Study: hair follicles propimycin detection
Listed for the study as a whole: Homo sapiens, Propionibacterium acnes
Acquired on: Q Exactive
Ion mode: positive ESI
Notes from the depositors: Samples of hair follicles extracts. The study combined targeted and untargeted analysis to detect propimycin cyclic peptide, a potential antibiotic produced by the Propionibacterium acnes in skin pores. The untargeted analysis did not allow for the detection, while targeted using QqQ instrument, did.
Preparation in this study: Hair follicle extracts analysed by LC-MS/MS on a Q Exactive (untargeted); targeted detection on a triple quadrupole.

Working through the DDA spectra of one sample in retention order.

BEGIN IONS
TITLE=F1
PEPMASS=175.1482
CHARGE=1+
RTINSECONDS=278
175.1481 443 C13H19+ precursor
159.0808 78
149.0234 443
147.1186 55
146.9628 32
136.0857 41
135.0804 796
133.1011 161 C10H13+ (C3H6 lost)
131.0855 168 C10H11+ (C3H8 lost)
128.9523 34
119.0856 162 C9H11+ (C4H8 lost)
108.0897 33
107.0855 999 C8H11+ (C5H8 lost)
105.0700 100 C8H9+ (C5H10 lost)
95.0857 70 C7H11+ (C6H8 lost)
93.0706 49 C7H9+ (C6H10 lost)
91.0543 118 C7H7+ (C6H12 lost)
86.0973 43
81.0708 55 C6H9+ (C7H10 lost)
END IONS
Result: Ion formula C13H19+; adduct and structure open.

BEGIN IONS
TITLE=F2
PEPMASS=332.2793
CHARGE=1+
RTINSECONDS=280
332.2798 557 C18H38NO4+ precursor
316.2831 29
315.2724 223
314.2681 999 C18H36NO3+ (H2O lost)
296.2627 141
288.7099 27
271.1755 38
220.9740 24
199.1710 25
193.9011 24
174.1511 38
171.1400 27
147.0666 28
143.0957 33
135.0044 32
134.1476 24
133.1029 26
123.1180 104
120.0582 43
109.1024 122
104.9429 26
97.1018 24
95.0864 148 C7H11+
88.0399 24
85.1022 24
83.0865 40
81.0707 118 C6H9+
79.0549 30
END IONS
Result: Ion formula C18H38NO4+; adduct and structure open. Another ion of the same compound would help confirm this.

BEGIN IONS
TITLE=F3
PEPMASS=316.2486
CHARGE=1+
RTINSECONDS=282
316.2483 537 C17H34NO4+ precursor
298.2788 49
280.2672 41
279.2559 60
261.0887 144
257.1745 120 C14H25O4+ (C3H9N lost)
205.1617 54
205.0292 175
202.1104 61
197.1904 69 C13H25O+ (C4H9NO3 lost)
153.1294 60
149.0963 153 C10H13O+ (C7H21NO3 lost)
147.0672 57
144.1038 48
143.0959 48
135.1185 50
129.0560 64
123.1169 77
121.1025 38
111.0440 94 C6H7O2+
109.1024 45
102.0923 43 C5H12NO+
101.0599 79 C5H9O2+
95.0855 81 C7H11+
85.0285 999 C4H5O2+
84.0815 40 C5H10N+
83.0864 42 C6H11+
81.0700 90 C6H9+
END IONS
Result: Ion formula C17H34NO4+; adduct and structure open. Class: Fatty Acyls.

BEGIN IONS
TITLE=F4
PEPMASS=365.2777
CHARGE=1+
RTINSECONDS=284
365.2775 999 C19H38N2NaO3+ precursor
319.1422 21
315.2368 12
308.2745 115
307.2713 527 C17H36N2NaO+ (C2H2O2 lost)
307.2380 25
263.2169 85
262.2138 413 C15H29NNaO+ (C4H9NO2 lost)
262.1875 19
262.1743 12
241.2359 53
240.2322 271 C15H30NO+ (C4H8NNaO2 lost)
240.2091 13
127.0563 24
126.0525 495 C4H9NNaO2+
123.1181 12
109.1025 13
95.0863 13
81.0707 12
END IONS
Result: [M+Na]+ of C19H38N2O3: Lauramidopropyl betaine, CCCCCCCCCCCC(=O)NCCC[N+](C)(C)CC(=O)[O-], or an isomer much like it. Class: Carboxylic acids and derivatives.
Possible structures for C19H38N2O3 [M+Na]+ (probability): Lauramidopropyl betaine, CCCCCCCCCCCC(=O)NCCC[N+](C)(C)CC(=O)[O-] (0.92); something else (0.08)

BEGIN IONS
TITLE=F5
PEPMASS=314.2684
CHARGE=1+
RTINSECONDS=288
314.2682 223 C18H36NO3+ precursor
296.2583 309 C18H34NO2+ (H2O lost)
279.2526 187
278.2472 999 C18H32NO+ (2 H2O lost)
276.2369 164
248.2399 110
216.1261 98
202.1101 136
143.0959 113
135.1169 174
133.1027 101
133.0664 166
123.1170 254
121.1010 214
119.0871 104
110.0601 595 C6H8NO+
109.1012 224 C8H13+
107.0855 176 C8H11+
97.1021 138 C7H13+
95.0865 269 C7H11+
93.0698 216 C7H9+
85.0292 115 C4H5O2+
84.0816 107 C5H10N+
83.0864 150 C6H11+
83.0494 71 C5H7O+
81.0700 369 C6H9+
80.0504 165 C5H6N+
79.0551 120 C6H7+
END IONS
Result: Ion formula C18H36NO3+; adduct and structure open.

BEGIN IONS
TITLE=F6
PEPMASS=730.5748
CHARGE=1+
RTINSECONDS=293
591.5796 48
447.3518 21
393.3024 67
392.2920 262 C20H43NO4P+
340.2936 227
339.2895 999 C21H39O3+
339.2513 35
308.2989 29
307.3027 59
295.3219 25
294.3142 147 C20H40N+
265.2548 25
149.1341 48
135.1166 101
123.1181 23
121.1014 93
111.1178 28
109.1010 91 C8H13+
107.0863 21
97.1014 101 C7H13+
97.0655 44 C6H9O+
95.0855 145 C7H11+
93.0708 71 C7H9+
85.1017 39
83.0856 110 C6H11+
81.0700 142 C6H9+
79.0550 25
END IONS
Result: Ion formula C41H81NO7P+; adduct and structure open. Class: Glycerophospholipids.

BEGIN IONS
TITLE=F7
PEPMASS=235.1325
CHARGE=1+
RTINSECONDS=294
235.1329 338 C14H19O3+ precursor
217.1981 181
191.1096 202
179.1066 232 C11H15O2+ (C3H4O lost)
177.0910 303 C11H13O2+ (C3H6O lost)
177.0548 267 C10H9O3+ (C4H10 lost)
175.1138 334
165.0910 695 C10H13O2+ (C4H6O lost)
161.0961 266 C11H13O+ (C3H6O2 lost)
149.0596 614 C9H9O2+ (C5H10O lost)
149.0238 314 C8H5O3+ (C6H14 lost)
147.1184 163
147.0820 162
135.1182 207
135.0805 999 C9H11O+ (C5H8O2 lost)
133.1024 174
133.0664 232
121.1013 244
119.0853 262 C9H11+ (C5H8O3 lost)
113.0598 495 C6H9O2+ (C8H10O lost)
109.1010 234 C8H13+ (C6H6O3 lost)
107.0856 434 C8H11+ (C6H8O3 lost)
107.0503 181
101.0607 156 C5H9O2+ (C9H10O lost)
95.0854 356 C7H11+ (C7H8O3 lost)
93.0707 214 C7H9+ (C7H10O3 lost)
85.0648 381 C5H9O+ (C9H10O2 lost)
81.0700 280 C6H9+ (C8H10O3 lost)
END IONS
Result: C14H19O3+; most likely C14H18O3 as [M+H]+. No structure assigned.
Possible structures for C14H18O3 [M+H]+ (probability): 1-(4-ethoxyphenyl)hexane-1,5-dione, CCOc1ccc(C(=O)CCCC(C)=O)cc1 (0.10); something else (0.90)

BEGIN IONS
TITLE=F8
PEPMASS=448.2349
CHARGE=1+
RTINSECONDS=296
298.1411 24
297.1327 111 C15H21O6+ (C9H13NO lost)
279.1225 43 C15H19O5+ (C9H15NO2 lost)
271.1909 25
215.1274 24
151.0752 37
135.0804 53 C9H11O+
134.0681 126
133.0648 999 C9H9O+
129.0560 31
119.0855 32
111.0452 22
107.0866 23
END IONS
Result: C24H34NO7+; most likely C24H30O7 as [M+NH4]+. No structure assigned. Class: Benzene and substituted derivatives.

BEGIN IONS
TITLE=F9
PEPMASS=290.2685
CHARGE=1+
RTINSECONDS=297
290.2684 999 C16H36NO3+ precursor
273.2613 105
273.1876 27
272.2580 459 C16H34NO2+ (H2O lost)
255.2514 91
254.2475 462 C16H32NO+ (2 H2O lost)
243.2514 20
242.2476 115 C15H32NO+ (CH4O2 lost)
237.2208 30 C16H29O+ (2 H2O + NH3 lost)
236.2371 70 C16H30N+ (3 H2O lost)
226.2526 30 C15H32N+ (CH2O2 + H2O lost)
224.2374 63 C15H30N+ (CH6O3 lost)
202.1071 24
143.0941 26
135.1167 19
123.1168 39
121.1011 29
111.1169 18
109.1012 41 C8H13+ (C8H23NO3 lost)
107.0851 18
97.1012 38 C7H13+ (C9H23NO3 lost)
95.0855 72 C7H11+ (C9H25NO3 lost)
93.0699 31 C7H9+ (C9H27NO3 lost)
90.0550 34 C3H8NO2+
86.0601 17
83.0856 47 C6H11+
81.0700 72 C6H9+
79.0543 19 C6H7+
END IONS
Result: C16H36NO3+; most likely C16H35NO3 as [M+H]+. No structure assigned.

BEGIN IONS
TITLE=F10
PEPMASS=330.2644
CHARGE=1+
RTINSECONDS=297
330.2639 439 C18H36NO4+ precursor
314.2677 33
295.2267 23
277.2145 30
271.1906 89 C15H27O4+ (C3H9N lost)
169.1590 36
144.1016 28
121.1011 23
109.1011 28
98.9842 71
95.0855 53 C7H11+
86.0320 41
85.0285 999 C4H5O2+
83.0857 25
81.0700 28
END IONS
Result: Level 3: CAR 11:0 | C18H35NO4 | [M+H]+.

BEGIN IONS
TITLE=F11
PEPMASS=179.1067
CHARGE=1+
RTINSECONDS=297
179.1066 999 C11H15O2+ precursor
161.0959 8
161.0597 5
152.0788 27
151.0753 255 C9H11O2+ (C2H4 lost)
133.0648 32 C9H9O+ (C2H6O lost)
123.0802 5
121.0652 8
120.0524 10
119.0492 50 C8H7O+ (C3H8O lost)
116.0019 18
111.9683 5
109.0647 9
105.0698 19 C8H9+ (C3H6O2 lost)
97.9914 15
95.0855 5
95.0493 11 C6H7O+ (C5H8O lost)
91.0543 17 C7H7+ (C4H8O2 lost)
END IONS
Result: C11H15O2+; most likely C11H14O2 as [M+H]+. No structure assigned.

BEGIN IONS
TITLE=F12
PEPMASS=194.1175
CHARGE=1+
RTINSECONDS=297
194.1175 999 C11H16NO2+ precursor
175.1486 36
149.9630 14
149.1339 14
149.0619 16
138.0661 181
136.1203 24
136.0476 51
135.1167 122
135.0440 486 C8H7O2+ (C3H9N lost)
133.1028 32
133.0859 36
131.9759 79
121.1026 24
119.0869 26
113.9636 97
110.0725 15
109.1023 14
107.0854 36 C8H11+ (C3H5NO2 lost)
107.0504 27
95.0865 18
93.0709 44 C7H9+ (C4H7NO2 lost)
89.0597 102
81.0708 27 C6H9+ (C5H7NO2 lost)
END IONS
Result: Ion formula C11H16NO2+; adduct and structure open.

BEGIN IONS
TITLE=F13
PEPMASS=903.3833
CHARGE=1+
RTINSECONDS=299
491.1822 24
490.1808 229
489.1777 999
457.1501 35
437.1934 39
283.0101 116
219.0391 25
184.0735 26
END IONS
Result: Unknown.

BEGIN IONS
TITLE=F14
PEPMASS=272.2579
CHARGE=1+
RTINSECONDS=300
272.2592 999 C16H34NO2+ precursor
256.2672 106
255.2515 124
254.2475 513 C16H32NO+ (H2O lost)
237.1848 130
233.1547 80
217.1973 70
191.1819 98
149.1341 77
147.1188 72
135.1168 166
135.0822 103
123.1169 192
121.1012 240
119.0867 70
117.0549 170
109.1025 224
107.0855 193 C8H11+ (C8H23NO2 lost)
106.0876 86
104.0706 232 C4H10NO2+ (C12H24 lost)
102.0921 66 C5H12NO+ (C11H22O lost)
97.1022 112
95.0855 380 C7H11+ (C9H23NO2 lost)
93.0710 118
88.0766 98 C4H10NO+ (C12H24O lost)
83.0866 144
81.0700 315 C6H9+ (C10H25NO2 lost)
79.0553 95
END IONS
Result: Ion formula C16H34NO2+; adduct and structure open.

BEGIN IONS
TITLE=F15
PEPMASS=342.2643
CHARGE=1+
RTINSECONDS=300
342.2639 480 C19H36NO4+ precursor
283.1897 88 C16H27O4+ (C3H9N lost)
268.1258 67
267.1222 75
240.2322 64 C15H30NO+ (C4H6O3 lost)
163.1479 32
163.1117 37
150.0630 22
149.0597 45 C9H9O2+ (C10H27NO2 lost)
144.1019 33
107.0491 52 C7H7O+
85.0285 999 C4H5O2+
END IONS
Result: [M+H]+ of CAR 12:1, C19H35NO4 (rule-based lipid annotation).

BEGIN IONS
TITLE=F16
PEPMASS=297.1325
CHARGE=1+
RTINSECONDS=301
280.2629 103
151.0753 28
135.0803 39
134.0681 121
133.0648 999 C9H9O+ (C6H12O5 lost)
129.0546 39
111.0441 27
107.0855 43 C8H11+ (C7H10O6 lost)
105.0698 23
83.0493 25
81.0336 21
END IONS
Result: C15H21O6+; most likely C15H20O6 as [M+H]+. No structure assigned.

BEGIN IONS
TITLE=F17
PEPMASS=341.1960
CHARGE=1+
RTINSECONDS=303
324.1883 49
323.1852 167 C18H27O5+ (H2O lost)
285.1326 61 C14H21O6+ (C4H8 lost)
283.1895 22
268.1259 181
267.1224 999 C14H19O5+ (C4H10O lost)
205.1225 23
164.1152 39
163.1118 328 C11H15O+ (C7H14O5 lost)
161.0809 44 C7H13O4+ (C11H16O2 lost)
159.0806 33
150.0632 45
149.0598 452 C9H9O2+ (C9H20O4 lost)
137.0810 20
119.0703 97 C5H11O3+
108.0524 38
107.0491 449 C7H7O+
101.0597 137 C5H9O2+
85.0285 246 C4H5O2+
83.0493 101 C5H7O+
END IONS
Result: Ion formula C18H29O6+; adduct and structure open. Class: Benzene and substituted derivatives.

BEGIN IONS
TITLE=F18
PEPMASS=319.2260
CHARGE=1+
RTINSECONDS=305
301.2207 68
282.2750 85
189.1300 59
171.1191 102
147.1186 79
145.1011 119 C11H13+ (C9H18O3 lost)
135.1185 58
133.1027 69
131.0854 107 C10H11+ (C10H20O3 lost)
129.0711 58
125.0962 104
123.1169 105
121.1025 91
119.0855 134 C9H11+
117.0711 67
114.0632 180
113.0597 999 C6H9O2+
112.0881 58
109.1024 75
107.0868 99
105.0699 148 C8H9+
99.0814 64
95.0854 138 C7H11+
95.0613 65
93.0699 220 C7H9+
91.0543 141 C7H7+
81.0701 288 C6H9+
79.0545 116 C6H7+
END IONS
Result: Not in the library, but it fragments like 2-Androstenone (CC12CCC3C(CCC4CC=CCC43C)C1CCC2=O) offset by +46.0055 = +CH2O2. Ion C20H31O3+, neutral C20H30O3. The scaffold is a hypothesis.

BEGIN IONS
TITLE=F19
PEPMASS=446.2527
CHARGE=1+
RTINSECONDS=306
431.2283 44
426.8203 25
426.3192 38
415.2105 29
392.1023 225
336.0397 56
331.1307 40
297.1327 126 C15H21O6+ (C10H15N lost)
281.1382 35
279.1219 85 C15H19O5+ (C10H17NO lost)
260.0081 23
162.0314 86
151.0755 27
147.0650 53 C6H11O4+
136.0841 26
135.0805 350 C9H11O+
133.0648 919 C9H9O+
129.0546 63 C6H9O3+
120.0888 88
119.0855 999 C9H11+
111.0442 44 C6H7O2+
107.0854 89 C8H11+
83.0493 58 C5H7O+
END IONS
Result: C25H36NO6+; most likely C25H32O6 as [M+NH4]+. No structure assigned.
Possible structures for C25H32O6 [M+NH4]+ (probability): Cc1ccc(C2OC3COC(c4ccc(C(C)C)cc4)OC3C(C(O)CO)O2)cc1C (0.18); Cc1ccc(C2OCC3OC(c4ccc(C(C)C)cc4)OC(C(O)CO)C3O2)cc1C (0.10); Cc1ccc(C2OC(C(O)CO)C3OC(c4ccc(C)c(C)c4)OC(C)C3O2)cc1C (0.05); something else (0.67)

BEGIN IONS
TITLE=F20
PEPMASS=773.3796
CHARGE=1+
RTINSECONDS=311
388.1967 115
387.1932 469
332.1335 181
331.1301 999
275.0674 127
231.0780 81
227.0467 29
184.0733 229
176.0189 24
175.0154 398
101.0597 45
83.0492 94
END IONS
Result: Unknown.
